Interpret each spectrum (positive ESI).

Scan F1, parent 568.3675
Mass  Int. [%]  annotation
109.1016  4  C8H13+
126.0225  18  C2H8NO3S+
165.0915  100  C10H13O2+
166.0948  10
416.2837  5  C22H42NO4S+
What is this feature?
C31H54NO6S+; most likely C31H53NO6S as [M+H]+. No structure assigned. Estimated probability 0.94. Observed at 327 s.
Structure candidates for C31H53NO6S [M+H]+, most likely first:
  Cc1c(C)c2c(c(C)c1O)CCC(C)(CCCC(C)CCCC(C)CCCC(C)C(=O)NCCS(=O)(=O)O)O2 (in silico): 19%
  not listed: 81%

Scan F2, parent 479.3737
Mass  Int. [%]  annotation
69.0703  4  C5H9+
81.0702  12  C6H9+
95.0857  9  C7H11+
104.1073  6
109.1016  6  C8H13+
123.1173  5  C9H15+
149.0966  7  C10H13O+
163.1121  6  C11H15O+
165.0915  100  C10H13O2+
166.0948  10
177.0916  6  C11H13O2+
205.1231  10  C13H17O2+
443.3528  5  C29H47O3+ loss of 2 H2O
Which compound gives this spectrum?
C29H51O5+; most likely C29H50O5 as [M+H]+. No structure assigned. Class: Prenol lipids. Estimated probability 0.96. Observed at 327 s.
Structure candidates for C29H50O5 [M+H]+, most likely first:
  Cc1c(C)c2c(c(C)c1O)CCC(C)(CCCC(C)CCCC(C)(O)CCC(O)C(C)(C)O)O2: 30%
  Cc1c(C)c2c(c(C)c1O)CCC(C)(CCCC(CO)CCCC(CO)CCCC(C)CO)O2: 13%
  CCC(O)C(O)CCC(C)(O)CCCC(C)CCCC1(C)CCc2c(C)c(O)c(C)c(C)c2O1: 7%
  not listed: 50%

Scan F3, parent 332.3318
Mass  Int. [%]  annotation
58.0657  22  C3H8N+
91.0544  57  C7H7+
92.0577  4
119.0860  2  C9H11+
240.2690  28  C16H34N+ loss of C7H8
241.2724  5
332.3318  100  precursor
Best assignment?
Ion formula C23H42N+; adduct and structure open. Class: Benzene and substituted derivatives. Estimated probability 1.00. Observed at 328 s.

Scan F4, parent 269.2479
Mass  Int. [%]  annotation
55.0548  35  C4H7+
57.0704  62  C4H9+
67.0547  33  C5H7+
69.0703  87  C5H9+
71.0859  37  C5H11+
79.0545  15  C6H7+
81.0702  80  C6H9+
83.0858  94  C6H11+
85.1014  20  C6H13+
93.0701  40  C7H9+
95.0857  69  C7H11+
97.0651  33  C6H9O+
97.1015  73  C7H13+
107.0859  47  C8H11+
109.1016  46  C8H13+
111.0808  24  C7H11O+
111.1172  31  C8H15+
121.1017  76  C9H13+
123.1173  34  C9H15+
125.0966  18  C8H13O+
135.1174  87  C10H15+
137.1332  22  C10H17+
139.1124  14  C9H15O+
149.1329  61
163.1485  35
219.2112  100  C16H27+ loss of CH6O2
220.2146  19
237.2218  55  C16H29O+ loss of CH4O
Identity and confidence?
Ion formula C17H33O2+; adduct and structure open. Class: Fatty Acyls. Estimated probability 1.00. Observed at 329 s.
Structure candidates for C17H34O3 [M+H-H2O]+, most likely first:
  methyl 7-hydroxyhexadecanoate, CCCCCCCCCC(O)CCCCCC(=O)OC: 7%
  methyl 10-hydroxyhexadecanoate, CCCCCCC(O)CCCCCCCCC(=O)OC: 7%
  methyl 8-hydroxyhexadecanoate, CCCCCCCCC(O)CCCCCCC(=O)OC: 6%
  methyl 6-hydroxyhexadecanoate, CCCCCCCCCCC(O)CCCCC(=O)OC: 5%
  methyl 9-hydroxyhexadecanoate, CCCCCCCC(O)CCCCCCCC(=O)OC: 3%
  not listed: 72%

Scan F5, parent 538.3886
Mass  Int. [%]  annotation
60.0813  5  C3H10N+
86.0967  18  C5H12N+
104.1073  91  C5H14NO+
105.1107  5
125.0004  7  C2H6O4P+
184.0742  100  C5H15NO4P+
185.0775  6
264.2691  26  C18H34N+
265.2726  5
282.2798  12  C18H36NO+
538.3890  8  precursor
Identity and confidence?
[M+H]+ of LPC 19:0, C27H56NO7P (rule-based lipid annotation). Branching and the place of the chain on the backbone are not determined. Observed at 330 s.

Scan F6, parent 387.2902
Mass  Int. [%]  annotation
56.0500  9
67.0547  6  C5H7+
69.0703  11  C5H9+
81.0702  35  C6H9+
83.0858  9  C6H11+
85.0287  9  C4H5O2+
93.0702  7  C7H9+
95.0857  26  C7H11+
97.1015  8  C7H13+
104.0532  25
107.0859  7  C8H11+
109.1016  14  C8H13+
121.1016  9  C9H13+
123.1173  12  C9H15+
133.0324  13
135.1175  6  C10H15+
149.0966  20  C10H13O+
149.1331  6  C11H17+
150.0588  33
163.1121  11  C11H15O+
165.0915  100  C10H13O2+
166.0947  8
175.1125  6  C12H15O+
177.0916  10  C11H13O2+
189.1282  9  C13H17O+
191.1076  8  C12H15O2+
205.1231  14  C13H17O2+
387.2953  17
Identity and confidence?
Ion formula C25H39O3+; adduct and structure open. Estimated probability 0.98. Observed at 330 s.

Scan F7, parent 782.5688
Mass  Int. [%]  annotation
57.0704  5  C4H9+
69.0703  4  C5H9+
71.0859  4  C5H11+
81.0701  5  C6H9+
86.0966  44  C5H12N+
95.0857  7  C7H11+
125.0004  5
146.9823  78  C2H5NaO4P+
184.0741  100
599.5021  7  C37H68NaO4+
Annotation?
Ion formula C42H82NNaO8P+; adduct and structure open. Class: Glycerophospholipids. Estimated probability 0.95. Observed at 332 s.

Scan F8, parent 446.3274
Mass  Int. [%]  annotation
69.0703  4  C5H9+
81.0702  6  C6H9+
95.0857  6  C7H11+
109.1016  4  C8H13+
119.0497  7  C8H7O+
123.0446  7  C7H7O2+
136.0764  100  C8H10NO+
137.0797  9
147.0446  6  C9H7O2+
149.0966  13  C10H13O+
151.0757  4  C9H11O2+
165.0551  62  C9H9O3+
165.0915  31  C10H13O2+
166.0584  7
166.0949  6
182.0820  88  C9H12NO3+
183.0854  9
Identity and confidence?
Ion formula C27H44NO4+; adduct and structure open. Class: Carboxylic acids and derivatives. Estimated probability 1.00. Observed at 332 s.

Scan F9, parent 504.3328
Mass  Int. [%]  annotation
81.0702  12  C6H9+
93.0701  6  C7H9+
95.0858  18  C7H11+
107.0859  7  C8H11+
109.1016  11  C8H13+
121.1017  7  C9H13+
123.1174  9  C9H15+
133.1019  5  C10H13+
135.1175  5  C10H15+
151.0759  5  C9H11O2+
151.1122  5  C10H15O+
181.0866  4  C10H13O3+
197.0819  100  C10H13O4+
198.0852  12
231.1021  6  C14H15O3+
237.1126  8  C13H17O4+
Identity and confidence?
Ion formula C29H46NO6+; adduct and structure open. Estimated probability 0.92. Observed at 336 s.

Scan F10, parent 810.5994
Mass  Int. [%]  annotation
86.0967  30  C5H12N+
125.0004  5  C2H6O4P+
146.9824  41
184.0741  100  C5H15NO4P+
What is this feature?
C46H85NO8P+; most likely C46H84NO8P as [M+H]+. No structure assigned. Class: Glycerophospholipids. Estimated probability 0.92. Observed at 336 s.

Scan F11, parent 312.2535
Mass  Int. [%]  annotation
55.0548  9  C4H7+
57.0704  14  C4H9+
58.0293  18  C2H4NO+
58.0657  9  C3H8N+
62.0606  36  C2H8NO+
67.0547  18  C5H7+
69.0703  11  C5H9+
70.0656  64  C4H8N+
71.0860  9  C5H11+
81.0702  46  C6H9+
83.0858  11  C6H11+
84.0447  22  C4H6NO+
93.0702  8  C7H9+
95.0857  27  C7H11+
109.1016  9  C8H13+
121.1017  10  C9H13+
123.1173  12  C9H15+
135.1174  8  C10H15+
140.1441  100  C9H18N+
141.1474  11
156.1022  8  C8H14NO2+
168.1751  16  C11H22N+
170.1180  12  C9H16NO2+
180.1389  22  C11H18NO+
198.1499  96  C11H20NO2+
199.1533  13
252.2325  15  C16H30NO+ loss of C2H4O2
312.2539  46  precursor
Identity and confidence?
Best ion formula, uncertain: C18H34NO3+. Estimated probability 0.71. Observed at 337 s.

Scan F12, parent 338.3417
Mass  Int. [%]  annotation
55.0548  18  C4H7+
57.0705  32  C4H9+
58.0657  78  C3H8N+
67.0547  19  C5H7+
69.0703  46  C5H9+
70.0656  13  C4H8N+
71.0860  25  C5H11+
76.0761  100  C3H10NO+
81.0702  40  C6H9+
83.0858  51  C6H11+
85.1015  15  C6H13+
93.0701  18  C7H9+
95.0857  41  C7H11+
97.1015  52  C7H13+
107.0859  17  C8H11+
109.1016  29  C8H13+
111.1172  21  C8H15+
121.1017  28  C9H13+
123.1174  14  C9H15+
126.1283  13  C8H16N+
135.1174  28  C10H15+
149.1330  15  C11H17+
166.1595  13  C11H20N+
238.1803  12
303.3051  15  C22H39+ loss of H2O + NH3
321.3158  18  C22H41O+ loss of NH3
322.3093  14
338.3424  55  precursor
Best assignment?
Ion formula C22H44NO+; adduct and structure open. Estimated probability 1.00. Observed at 338 s.

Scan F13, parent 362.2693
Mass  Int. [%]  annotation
58.0293  17  C2H4NO+
67.0547  27  C5H7+
69.0704  20  C5H9+
70.0655  19  C4H8N+
79.0546  17  C6H7+
81.0702  46  C6H9+
84.0811  14  C5H10N+
91.0545  23  C7H7+
93.0702  37  C7H9+
94.0654  23  C6H8N+
95.0858  29  C7H11+
96.0810  16  C6H10N+
105.0703  24  C8H9+
107.0859  25  C8H11+
109.1017  29  C8H13+
119.0860  25  C9H11+
121.1017  21  C9H13+
123.0810  28  C8H11O+
123.1174  13  C9H15+
126.1283  18  C8H16N+
133.1019  14  C10H13+
142.0869  13  C7H12NO2+
145.1016  15  C11H13+
147.1174  15  C11H15+
149.1329  19  C11H17+
179.1437  100  C12H19O+
344.2592  14  C22H34NO2+ loss of H2O
362.2697  71  precursor
Best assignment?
Ion formula C22H36NO3+; adduct and structure open. Estimated probability 1.00. Observed at 338 s.

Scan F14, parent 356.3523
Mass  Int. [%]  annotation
55.0548  11  C4H7+
57.0704  20  C4H9+
67.0547  7  C5H7+
69.0703  20  C5H9+
71.0859  15  C5H11+
72.0812  100  C4H10N+
81.0702  22  C6H9+
83.0858  22  C6H11+
85.1014  8  C6H13+
86.0967  63  C5H12N+
95.0857  21  C7H11+
97.1015  21  C7H13+
100.0759  35  C5H10NO+
107.0859  9  C8H11+
109.1016  16  C8H13+
111.1172  10  C8H15+
118.0867  68  C5H12NO2+
121.1016  10  C9H13+
123.1174  7  C9H15+
132.1025  42  C6H14NO2+
135.1175  12  C10H15+
149.1329  8  C11H17+
187.1125  11
303.3052  8  C22H39+ loss of 2 H2O + NH3
315.1961  10
321.3157  12  C22H41O+ loss of H2O + NH3
338.3423  33  C22H44NO+ loss of H2O
339.3459  10
Which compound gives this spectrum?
C22H46NO2+; most likely C22H45NO2 as [M+H]+. No structure assigned. Estimated probability 0.89. Observed at 338 s.

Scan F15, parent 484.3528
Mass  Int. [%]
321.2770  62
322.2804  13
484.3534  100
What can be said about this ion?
No annotation. Observed at 339 s.

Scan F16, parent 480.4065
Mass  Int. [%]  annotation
81.0702  7  C6H9+
95.0857  6  C7H11+
109.1016  6  C8H13+
165.0915  100  C10H13O2+
166.0948  13
264.1422  18
Which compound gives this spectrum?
C29H54NO4+; most likely C29H50O4 as [M+NH4]+. No structure assigned. Estimated probability 0.90. Observed at 340 s.

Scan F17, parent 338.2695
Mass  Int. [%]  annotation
55.0548  16  C4H7+
57.0704  14  C4H9+
58.0293  24  C2H4NO+
67.0547  32  C5H7+
69.0703  25  C5H9+
70.0655  48  C4H8N+
79.0545  15  C6H7+
81.0702  55  C6H9+
83.0858  22  C6H11+
84.0810  20  C5H10N+
93.0701  28  C7H9+
95.0857  52  C7H11+
96.0810  20  C6H10N+
97.1014  15  C7H13+
107.0859  18  C8H11+
109.1016  24  C8H13+
121.1016  25  C9H13+
126.1283  21  C8H16N+
135.1174  17  C10H15+
140.1440  38  C9H18N+
156.1023  29  C8H14NO2+
166.1595  23  C11H20N+
198.1498  30  C11H20NO2+
208.2067  16  C14H26N+
224.1650  23  C13H22NO2+
238.1806  21  C14H24NO2+
320.2590  21  C20H34NO2+ loss of H2O
338.2696  100  precursor
Identity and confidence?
Ion formula C20H36NO3+; adduct and structure open. Estimated probability 0.99. Observed at 340 s.

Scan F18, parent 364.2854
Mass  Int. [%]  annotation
57.0705  26  C4H9+
58.0293  24  C2H4NO+
67.0547  23  C5H7+
69.0703  16  C5H9+
70.0656  37  C4H8N+
71.0859  29  C5H11+
79.0546  16  C6H7+
81.0702  38  C6H9+
84.0810  14  C5H10N+
85.1014  16  C6H13+
89.0599  92
93.0701  24  C7H9+
94.0654  23  C6H8N+
95.0858  23  C7H11+
96.0810  15  C6H10N+
105.0703  14  C8H9+
107.0859  16  C8H11+
109.1016  18  C8H13+
119.0860  13  C9H11+
126.1283  40  C8H16N+
133.0865  21
142.0869  18  C7H12NO2+
151.0970  65
184.1339  15  C10H18NO2+
194.1913  14  C13H24N+
264.1964  24  C16H26NO2+
346.2748  24  C22H36NO2+ loss of H2O
364.2853  100  precursor
What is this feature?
Ion formula C22H38NO3+; adduct and structure open. Estimated probability 0.99. Observed at 342 s.

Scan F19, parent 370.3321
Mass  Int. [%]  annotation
86.0967  100  C5H12N+
87.1000  6
100.0759  17  C5H10NO+
132.1025  63  C6H14NO2+
Annotation?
C22H44NO3+; most likely C22H43NO3 as [M+H]+. No structure assigned. Class: Carboxylic acids and derivatives. Estimated probability 0.98. Observed at 343 s.
Structure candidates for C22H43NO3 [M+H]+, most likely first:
  Leu-C16:0, CCCCCCCCCCCCCCCC(=O)NC(CC(C)C)C(=O)O: 30%
  N-Palmitoyl isoleucine, CCCCCCCCCCCCCCCC(=O)NC(C(=O)O)C(C)CC: 9%
  not listed: 61%

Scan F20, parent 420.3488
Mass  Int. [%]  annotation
57.0705  9  C4H9+
67.0547  8  C5H7+
69.0704  7  C5H9+
71.0860  6  C5H11+
79.0546  5  C6H7+
81.0702  11  C6H9+
83.0858  4  C6H11+
86.0967  100  C5H12N+
87.1000  6
91.0544  4  C7H7+
93.0701  11  C7H9+
95.0858  12  C7H11+
107.0859  8  C8H11+
109.1016  7  C8H13+
119.0860  4  C9H11+
121.1017  15  C9H13+
131.0863  7  C10H11+
132.1026  69  C6H14NO2+
133.1018  5  C10H13+
133.1061  5
135.1176  8  C10H15+
145.1019  7  C11H13+
159.1173  5  C12H15+
171.1385  21  C10H19O2+
173.1334  4  C13H17+
205.1957  5  C15H25+
271.2426  10  C20H31+
289.2533  11  C20H33O+
What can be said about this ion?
C26H46NO3+; most likely C26H45NO3 as [M+H]+. No structure assigned. Estimated probability 0.99. Observed at 344 s.

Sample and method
Organism or sample type: Mus musculus
Instrument: Q Exactive
Material: feces
Title: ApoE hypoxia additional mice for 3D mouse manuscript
Tags: bile acids, murine
